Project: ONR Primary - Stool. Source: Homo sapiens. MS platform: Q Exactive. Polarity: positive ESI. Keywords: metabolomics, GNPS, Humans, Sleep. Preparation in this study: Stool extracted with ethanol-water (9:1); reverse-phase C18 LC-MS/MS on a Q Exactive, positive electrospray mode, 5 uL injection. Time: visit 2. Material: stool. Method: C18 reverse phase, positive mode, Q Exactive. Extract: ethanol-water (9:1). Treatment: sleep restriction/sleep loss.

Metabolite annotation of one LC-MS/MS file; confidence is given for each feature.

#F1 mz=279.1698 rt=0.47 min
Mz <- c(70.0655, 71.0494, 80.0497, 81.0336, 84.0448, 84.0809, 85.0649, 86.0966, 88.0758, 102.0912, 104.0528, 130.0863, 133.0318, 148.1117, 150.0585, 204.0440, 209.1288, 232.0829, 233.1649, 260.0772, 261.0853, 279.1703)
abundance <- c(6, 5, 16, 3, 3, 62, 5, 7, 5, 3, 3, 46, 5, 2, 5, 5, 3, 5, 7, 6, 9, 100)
label <- c("C4H8N+", "C4H7O+", "C5H6N+ (loss of C10H17NO3)", "C5H5O+ (loss of C10H18N2O2)", "C4H6NO+ (loss of C11H17NO2)", "C5H10N+ (loss of C10H13NO3)", "C5H9O+ (loss of C10H14N2O2)", "C5H12N+ (loss of C10H11NO3)", "C4H10NO+ (loss of C11H13NO2)", "C5H12NO+ (loss of C10H11NO2)", NA, "C6H12NO2+ (loss of C9H11NO)", NA, NA, NA, NA, "C11H17N2O2+ (loss of C4H6O)", NA, "C14H21N2O+ (loss of CH2O2)", NA, NA, "C15H23N2O3+ precursor")
Best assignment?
Ion C15H23N2O3+, likely [M]+ of C15H23N2O3; structure open. Class: Carboxylic acids and derivatives. Confidence 0.82.
Possible structures for C15H23N2O3 [M]+ (probability): 21% CCCC(=O)NC(CCCC[n+]1ccccc1)C(=O)O (in silico) | 79% none of these

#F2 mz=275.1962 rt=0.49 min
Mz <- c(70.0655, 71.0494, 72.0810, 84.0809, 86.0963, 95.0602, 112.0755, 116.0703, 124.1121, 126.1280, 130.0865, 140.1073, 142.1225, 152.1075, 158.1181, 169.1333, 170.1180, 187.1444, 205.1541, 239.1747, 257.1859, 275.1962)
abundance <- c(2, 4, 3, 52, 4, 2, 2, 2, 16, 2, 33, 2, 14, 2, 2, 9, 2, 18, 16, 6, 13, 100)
label <- c(NA, NA, NA, "C5H10N+ (loss of C8H17NO4)", "C5H12N+ (loss of C8H15NO4)", NA, NA, NA, "C8H14N+ (loss of C5H13NO4)", "C8H16N+ (loss of C5H11NO4)", "C6H12NO2+ (loss of C7H15NO2)", NA, "C8H16NO+ (loss of C5H11NO3)", NA, "C8H16NO2+ (loss of C5H11NO2)", "C9H17N2O+ (loss of C4H10O3)", "C9H16NO2+ (loss of C4H11NO2)", "C9H19N2O2+ (loss of C4H8O2)", "C9H21N2O3+ (loss of C4H6O)", "C13H23N2O2+ (loss of 2 H2O)", "C13H25N2O3+ (loss of H2O)", "C13H27N2O4+ precursor")
What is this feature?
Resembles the [M+H]+ spectrum of a known compound (CC(=O)NC(CCCCNC(C)CO)C(=O)O, m/z 247.1652); the precursor differs by +C2H4. Ion C13H27N2O4+, neutral C13H26N2O4. The scaffold is a hypothesis.

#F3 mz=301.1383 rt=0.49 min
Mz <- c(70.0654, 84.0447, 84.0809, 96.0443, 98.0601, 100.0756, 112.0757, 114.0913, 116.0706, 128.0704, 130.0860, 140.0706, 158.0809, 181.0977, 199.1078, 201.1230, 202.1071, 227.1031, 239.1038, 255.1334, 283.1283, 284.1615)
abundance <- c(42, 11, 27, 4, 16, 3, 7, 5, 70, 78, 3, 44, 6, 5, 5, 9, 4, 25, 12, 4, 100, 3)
label <- c("C4H8N+", "C4H6NO+", "C5H10N+", "C5H6NO+", "C5H8NO+", NA, "C6H10NO+ (loss of C7H11NO5)", "C6H12NO+ (loss of C7H9NO5)", "C5H10NO2+ (loss of C8H11NO4)", "C6H10NO2+ (loss of C7H11NO4)", NA, "C7H10NO2+ (loss of C6H11NO4)", "C7H12NO3+ (loss of C6H9NO3)", "C9H13N2O2+ (loss of C4H8O4)", "C9H15N2O3+ (loss of C4H6O3)", "C9H17N2O3+ (loss of C4H4O3)", NA, "C10H15N2O4+ (loss of C3H6O2)", NA, "C12H19N2O4+ (loss of CH2O2)", "C13H19N2O5+ (loss of H2O)", NA)
Which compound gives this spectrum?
Ion C13H21N2O6+, likely [M+H]+ of C13H20N2O6; structure open. Confidence 0.78.

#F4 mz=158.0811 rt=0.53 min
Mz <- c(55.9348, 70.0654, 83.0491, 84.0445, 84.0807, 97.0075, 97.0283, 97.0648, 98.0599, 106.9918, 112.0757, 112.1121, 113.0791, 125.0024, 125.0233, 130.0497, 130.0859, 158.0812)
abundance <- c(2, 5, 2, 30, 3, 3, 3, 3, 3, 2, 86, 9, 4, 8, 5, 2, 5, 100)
label <- c(NA, "C4H8N+ (loss of C3H4O3)", NA, "C4H6NO+ (loss of C3H6O2)", NA, NA, NA, NA, NA, NA, "C6H10NO+ (loss of CH2O2)", NA, NA, NA, NA, NA, "C6H12NO2+ (loss of CO)", "C7H12NO3+ precursor")
What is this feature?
Ion formula C7H12NO3+; adduct and structure open. Class: Carboxylic acids and derivatives. Confidence 1.00.
Possible structures (probability): 10% 2-(ethylamino)pentanedioic acid, CCNC(CCC(=O)O)C(=O)O as [M+H-H2O]+ | 6% 1-ethyl-5-oxopyrrolidine-2-carboxylic acid, CCN1C(=O)CCC1C(=O)O as [M+H]+ | 84% none of these

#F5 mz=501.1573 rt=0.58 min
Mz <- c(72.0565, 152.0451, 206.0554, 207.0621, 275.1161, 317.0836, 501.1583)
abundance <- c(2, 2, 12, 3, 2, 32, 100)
label <- c(NA, NA, "C9H11NaO4+•", "C9H12NaO4+", NA, "C11H18NaO9+ (loss of C9H12O4)", "C20H30NaO13+ precursor")
Annotation?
Ion C20H30NaO13+, likely [M+Na]+ of C20H30O13; structure open. Class: Organooxygen compounds. Confidence 0.93.

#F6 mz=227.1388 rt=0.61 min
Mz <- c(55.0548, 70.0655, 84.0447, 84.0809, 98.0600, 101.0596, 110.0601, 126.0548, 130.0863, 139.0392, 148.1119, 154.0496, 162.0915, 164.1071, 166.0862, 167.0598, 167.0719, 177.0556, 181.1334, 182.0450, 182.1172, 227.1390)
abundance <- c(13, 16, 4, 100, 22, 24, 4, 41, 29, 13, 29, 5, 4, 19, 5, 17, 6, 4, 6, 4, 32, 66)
label <- c("C4H7+ (loss of C7H12N2O3)", "C4H8N+ (loss of C7H11NO3)", "C4H6NO+ (loss of C7H13NO2)", "C5H10N+ (loss of C6H9NO3)", "C5H8NO+ (loss of C6H11NO2)", "C5H9O2+ (loss of C6H10N2O)", "C6H8NO+ (loss of C5H11NO2)", "C6H8NO2+ (loss of C5H11NO)", "C6H12NO2+ (loss of C5H7NO)", "C7H7O3+ (loss of C4H12N2)", "C10H14N+ (loss of CH5NO3)", "C7H8NO3+ (loss of C4H11N)", NA, "C10H14NO+ (loss of CH5NO2)", "C9H12NO2+ (loss of C2H7NO)", NA, NA, NA, "C10H17N2O+ (loss of CH2O2)", NA, "C10H16NO2+ (loss of CH3NO)", "C11H19N2O3+ precursor")
Identity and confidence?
Best ion formula, uncertain: C11H19N2O3+. Class: Carboxylic acids and derivatives. Confidence 0.66.
Possible structures for C11H18N2O3 [M+H]+ (probability): 21% 2-amino-6-(pent-4-ynoylamino)hexanoic acid, C#CCCC(=O)NCCCCC(N)C(=O)O | 13% N6-(1-Methylcycloprop-2-enecarboxamido)lysine (CpK), CC1(C(=O)NCCCCC(N)C(=O)O)C=C1 | 66% none of these

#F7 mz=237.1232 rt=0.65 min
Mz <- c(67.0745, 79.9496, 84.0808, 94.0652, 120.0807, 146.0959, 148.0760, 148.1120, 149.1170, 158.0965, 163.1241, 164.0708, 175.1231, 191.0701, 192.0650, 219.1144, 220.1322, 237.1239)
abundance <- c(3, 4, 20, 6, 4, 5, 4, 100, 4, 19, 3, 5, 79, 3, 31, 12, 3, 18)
label <- c(NA, NA, "C5H10N+ (loss of C7H7NO3)", "C6H8N+ (loss of C6H9NO3)", NA, "C10H12N+ (loss of C2H5NO3)", NA, "C10H14N+ (loss of C2H3NO3)", NA, "C11H12N+ (loss of CH5NO3)", NA, "C9H10NO2+ (loss of C3H7NO)", "C11H15N2+ (loss of CH2O3)", NA, "C10H10NO3+ (loss of C2H7N)", NA, NA, "C12H17N2O3+ precursor")
Annotation?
Ion formula C12H17N2O3+; adduct and structure open. Confidence 1.00.
Possible structures for C12H18N2O4 [M+H-H2O]+ (probability): 25% pyrraline, NC(CCCCn1c(C=O)ccc1CO)C(=O)O | 75% none of these

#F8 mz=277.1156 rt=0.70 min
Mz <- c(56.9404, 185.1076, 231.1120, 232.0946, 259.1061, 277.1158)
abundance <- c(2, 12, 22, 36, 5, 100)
label <- c(NA, "C12H13N2+ (loss of H5NaO4)", NA, "C11H15NNaO3+ (loss of CH3NO)", "C12H16N2NaO3+ (loss of H2O)", "C12H18N2NaO4+ precursor")
Best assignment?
Ion formula C12H18N2NaO4+; adduct and structure open. Confidence 0.93.
Possible structures for C12H18N2O4 [M+Na]+ (probability): 14% pyrraline, NC(CCCCn1c(C=O)ccc1CO)C(=O)O | 5% Furosine, NC(CCCCNCC(=O)c1ccco1)C(=O)O | 81% none of these

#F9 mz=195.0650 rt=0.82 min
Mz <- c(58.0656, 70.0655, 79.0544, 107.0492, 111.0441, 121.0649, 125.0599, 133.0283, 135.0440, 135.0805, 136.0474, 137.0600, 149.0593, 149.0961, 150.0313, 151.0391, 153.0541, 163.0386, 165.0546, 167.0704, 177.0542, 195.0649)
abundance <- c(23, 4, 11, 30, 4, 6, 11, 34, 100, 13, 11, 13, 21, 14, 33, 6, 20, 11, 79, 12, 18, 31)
label <- c(NA, NA, "C6H7+ (loss of C4H4O4)", "C7H7O+ (loss of C3H4O3)", NA, "C8H9O+ (loss of C2H2O3)", "C7H9O2+ (loss of C3H2O2)", "C8H5O2+ (loss of C2H6O2)", "C8H7O2+ (loss of C2H4O2)", NA, NA, "C8H9O2+ (loss of C2H2O2)", "C9H9O2+ (loss of CH2O2)", NA, "C8H6O3+•", "C8H7O3+ (loss of C2H4O)", "C8H9O3+ (loss of C2H2O)", "C9H7O3+ (loss of CH4O)", "C9H9O3+ (loss of CH2O)", "C9H11O3+ (loss of CO)", "C10H9O3+ (loss of H2O)", "C10H11O4+ precursor")
Annotation?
Ion C10H11O4+, likely [M+H]+ of C10H10O4; structure open. Confidence 0.80.

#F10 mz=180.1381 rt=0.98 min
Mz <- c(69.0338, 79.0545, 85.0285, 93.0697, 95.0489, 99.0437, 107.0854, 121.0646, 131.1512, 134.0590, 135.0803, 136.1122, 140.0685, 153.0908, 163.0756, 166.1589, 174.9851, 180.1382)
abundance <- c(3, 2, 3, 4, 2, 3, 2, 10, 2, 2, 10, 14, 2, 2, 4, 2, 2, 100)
label <- c("C4H5O+ (loss of C7H13N)", "C6H7+ (loss of C5H11NO)", NA, "C7H9+ (loss of C4H9NO)", "C6H7O+ (loss of C5H11N)", NA, "C8H11+ (loss of C3H7NO)", "C8H9O+ (loss of C3H9N)", NA, NA, "C9H11O+ (loss of C2H7N)", "C9H14N+ (loss of C2H4O)", NA, NA, NA, NA, NA, "C11H18NO+ precursor")
What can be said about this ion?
Ion formula C11H18NO+; adduct and structure open. Confidence 0.99.

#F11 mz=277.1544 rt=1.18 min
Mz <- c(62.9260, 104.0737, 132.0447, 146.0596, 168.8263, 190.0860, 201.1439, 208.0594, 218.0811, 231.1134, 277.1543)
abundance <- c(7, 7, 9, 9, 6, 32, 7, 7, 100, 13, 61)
label <- c(NA, NA, "C8H6NO+ (loss of C7H15NO2)", "C9H8NO+ (loss of C6H13NO2)", NA, "C11H12NO2+ (loss of C4H9NO)", NA, NA, "C12H12NO3+ (loss of C3H9N)", "C13H15N2O2+ (loss of C2H6O)", "C15H21N2O3+ precursor")
What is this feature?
Best ion formula, uncertain: C15H21N2O3+. Another ion of the same compound would help confirm this. Confidence 0.57.

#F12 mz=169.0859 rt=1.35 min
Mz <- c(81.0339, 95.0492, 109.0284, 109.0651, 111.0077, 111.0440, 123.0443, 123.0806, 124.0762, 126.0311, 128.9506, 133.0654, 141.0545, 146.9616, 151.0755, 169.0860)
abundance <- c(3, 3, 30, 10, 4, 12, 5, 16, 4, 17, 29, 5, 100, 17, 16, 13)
label <- c(NA, NA, "C6H5O2+ (loss of C3H8O)", "C7H9O+ (loss of C2H4O2)", NA, "C6H7O2+ (loss of C3H6O)", "C7H7O2+ (loss of C2H6O)", "C8H11O+ (loss of CH2O2)", NA, "C6H6O3+•", NA, "C9H9O+ (loss of 2 H2O)", "C7H9O3+ (loss of C2H4)", NA, "C9H11O2+ (loss of H2O)", "C9H13O3+ precursor")
Annotation?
Ion formula C9H13O3+; adduct and structure open. Confidence 1.00.

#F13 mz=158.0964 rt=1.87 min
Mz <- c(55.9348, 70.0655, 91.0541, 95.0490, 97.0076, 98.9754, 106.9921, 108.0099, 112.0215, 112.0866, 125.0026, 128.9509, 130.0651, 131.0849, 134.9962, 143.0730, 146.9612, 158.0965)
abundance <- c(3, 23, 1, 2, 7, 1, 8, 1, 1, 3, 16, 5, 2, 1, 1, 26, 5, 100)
label <- c(NA, "C4H8N+ (loss of C7H4)", "C7H7+ (loss of C4H5N)", NA, NA, NA, NA, NA, NA, NA, NA, NA, "C9H8N+ (loss of C2H4)", "C10H11+ (loss of HCN)", NA, "C10H9N+•", NA, "C11H12N+ precursor")
Best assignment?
Ion formula C11H12N+; adduct and structure open. May be an in-source fragment. Confidence 0.95.

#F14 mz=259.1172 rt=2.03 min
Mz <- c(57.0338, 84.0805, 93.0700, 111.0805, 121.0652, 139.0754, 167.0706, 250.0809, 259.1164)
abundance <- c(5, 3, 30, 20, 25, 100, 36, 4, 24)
label <- c("C3H5O+", NA, "C7H9+ (loss of C5H10O6)", "C7H11O+ (loss of C5H8O5)", "C8H9O+ (loss of C4H10O5)", "C8H11O2+ (loss of C4H8O4)", "C9H11O3+ (loss of C3H8O3)", NA, "C12H19O6+ precursor")
What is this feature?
Ion C12H19O6+, likely [M+H]+ of C12H18O6; structure open. Confidence 0.71.

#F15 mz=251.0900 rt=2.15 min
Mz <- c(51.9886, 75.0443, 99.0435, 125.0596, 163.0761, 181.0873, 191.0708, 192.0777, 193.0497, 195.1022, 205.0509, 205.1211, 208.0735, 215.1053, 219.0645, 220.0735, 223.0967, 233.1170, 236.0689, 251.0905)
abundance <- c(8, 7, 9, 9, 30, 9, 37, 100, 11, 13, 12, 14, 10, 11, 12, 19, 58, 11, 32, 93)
label <- c(NA, "C3H7O2+ (loss of C10H8O3)", "C5H7O2+ (loss of C8H8O3)", "C7H9O2+ (loss of C6H6O3)", "C10H11O2+ (loss of C3H4O3)", NA, "C11H11O3+ (loss of C2H4O2)", "C11H12O3+•", "C10H9O4+ (loss of C3H6O)", "C11H15O3+ (loss of C2O2)", NA, NA, "C11H12O4+•", NA, "C12H11O4+ (loss of CH4O)", "C12H12O4+•", "C12H15O4+ (loss of CO)", NA, NA, "C13H15O5+ precursor")
Annotation?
Ion formula C13H15O5+; adduct and structure open. Confidence 1.00.

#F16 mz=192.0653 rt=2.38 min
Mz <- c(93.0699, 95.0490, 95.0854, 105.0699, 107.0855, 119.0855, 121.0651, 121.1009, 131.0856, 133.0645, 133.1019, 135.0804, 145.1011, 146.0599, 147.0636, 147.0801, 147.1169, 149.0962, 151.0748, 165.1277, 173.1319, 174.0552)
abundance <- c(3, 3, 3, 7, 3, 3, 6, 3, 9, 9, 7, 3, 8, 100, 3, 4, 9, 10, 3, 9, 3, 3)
label <- c(NA, NA, NA, "C8H9+ (loss of C2HNO3)", NA, NA, "C8H9O+ (loss of C2HNO2)", NA, NA, "C9H9O+ (loss of CHNO2)", NA, NA, NA, "C9H8NO+ (loss of CH2O2)", NA, NA, NA, NA, NA, NA, NA, NA)
Identity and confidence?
Ion C10H10NO3+, likely [M+H]+ of C10H9NO3; structure open. Confidence 0.94.
Possible structures for C10H9NO3 [M+H]+ (probability): 41% 5-hydroxyindole-3-acetic acid, O=C(O)Cc1c[nH]c2ccc(O)cc12 | 12% (2-oxo-2,3-dihydro-1H-indol-3-yl)acetic acid, O=C(O)CC1C(O)=Nc2ccccc21 | 47% none of these

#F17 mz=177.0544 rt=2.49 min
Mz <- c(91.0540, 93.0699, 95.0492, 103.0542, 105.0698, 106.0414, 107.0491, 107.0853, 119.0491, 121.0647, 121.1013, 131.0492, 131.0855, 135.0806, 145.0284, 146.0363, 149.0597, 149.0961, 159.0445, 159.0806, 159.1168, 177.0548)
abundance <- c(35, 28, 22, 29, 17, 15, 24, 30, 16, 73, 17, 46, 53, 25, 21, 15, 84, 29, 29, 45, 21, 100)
label <- c("C7H7+ (loss of C3H2O3)", "C7H9+ (loss of C3O3)", "C6H7O+ (loss of C4H2O2)", "C8H7+ (loss of C2H2O3)", "C8H9+ (loss of C2O3)", "C7H6O+•", "C7H7O+ (loss of C3H2O2)", NA, "C8H7O+ (loss of C2H2O2)", "C8H9O+ (loss of C2O2)", NA, "C9H7O+ (loss of CH2O2)", NA, NA, "C9H5O2+ (loss of CH4O)", "C9H6O2+•", "C9H9O2+ (loss of CO)", NA, "C10H7O2+ (loss of H2O)", NA, NA, "C10H9O3+ precursor")
What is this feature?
Ion formula C10H9O3+; adduct and structure open. Confidence 1.00.

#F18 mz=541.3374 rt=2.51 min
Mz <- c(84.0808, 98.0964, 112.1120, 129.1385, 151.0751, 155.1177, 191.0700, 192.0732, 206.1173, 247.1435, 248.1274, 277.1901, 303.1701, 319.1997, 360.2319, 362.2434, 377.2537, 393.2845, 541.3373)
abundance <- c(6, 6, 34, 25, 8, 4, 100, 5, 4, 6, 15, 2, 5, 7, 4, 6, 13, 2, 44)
label <- c("C5H10N+", "C6H12N+", "C7H14N+", "C7H17N2+", "C9H11O2+", "C8H15N2O+", "C11H11O3+", NA, "C12H16NO2+", "C14H19N2O2+", "C14H18NO3+", NA, "C17H23N2O3+", NA, NA, "C20H32N3O3+ (loss of C10H13NO2)", "C20H33N4O3+ (loss of C10H12O2)", NA, "C30H45N4O5+ precursor")
Identity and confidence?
Ion C30H45N4O5+, likely [M+H]+ of C30H44N4O5; structure open. Confidence 0.90.

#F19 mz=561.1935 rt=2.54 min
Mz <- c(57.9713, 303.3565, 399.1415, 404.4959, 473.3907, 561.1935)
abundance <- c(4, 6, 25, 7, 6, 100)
label <- c(NA, NA, "C20H24NaO7+ (loss of C6H10O5)", NA, NA, "C26H34NaO12+ precursor")
What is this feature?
Ion formula C26H34NaO12+; adduct and structure open. Confidence 0.92.

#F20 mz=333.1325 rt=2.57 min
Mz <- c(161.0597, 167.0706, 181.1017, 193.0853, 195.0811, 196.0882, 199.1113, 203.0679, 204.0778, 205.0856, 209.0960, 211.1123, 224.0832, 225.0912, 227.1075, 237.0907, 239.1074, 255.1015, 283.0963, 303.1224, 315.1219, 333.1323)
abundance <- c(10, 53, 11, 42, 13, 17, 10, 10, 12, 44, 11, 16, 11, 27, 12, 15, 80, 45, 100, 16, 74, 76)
label <- c("C10H9O2+ (loss of C8H12O4)", "C9H11O3+ (loss of C9H10O3)", "C14H13+ (loss of C4H8O6)", "C11H13O3+ (loss of C7H8O3)", "C14H11O+ (loss of C4H10O5)", "C14H12O+•", "C14H15O+ (loss of C4H6O5)", NA, "C12H12O3+•", "C12H13O3+ (loss of C6H8O3)", "C15H13O+ (loss of C3H8O5)", "C15H15O+ (loss of C3H6O5)", "C15H12O2+•", "C15H13O2+ (loss of C3H8O4)", "C15H15O2+ (loss of C3H6O4)", "C16H13O2+ (loss of C2H8O4)", "C16H15O2+ (loss of C2H6O4)", "C16H15O3+ (loss of C2H6O3)", "C17H15O4+ (loss of CH6O2)", "C17H19O5+ (loss of CH2O)", "C18H19O5+ (loss of H2O)", "C18H21O6+ precursor")
What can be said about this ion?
Ion formula C18H21O6+; adduct and structure open. Confidence 0.98.
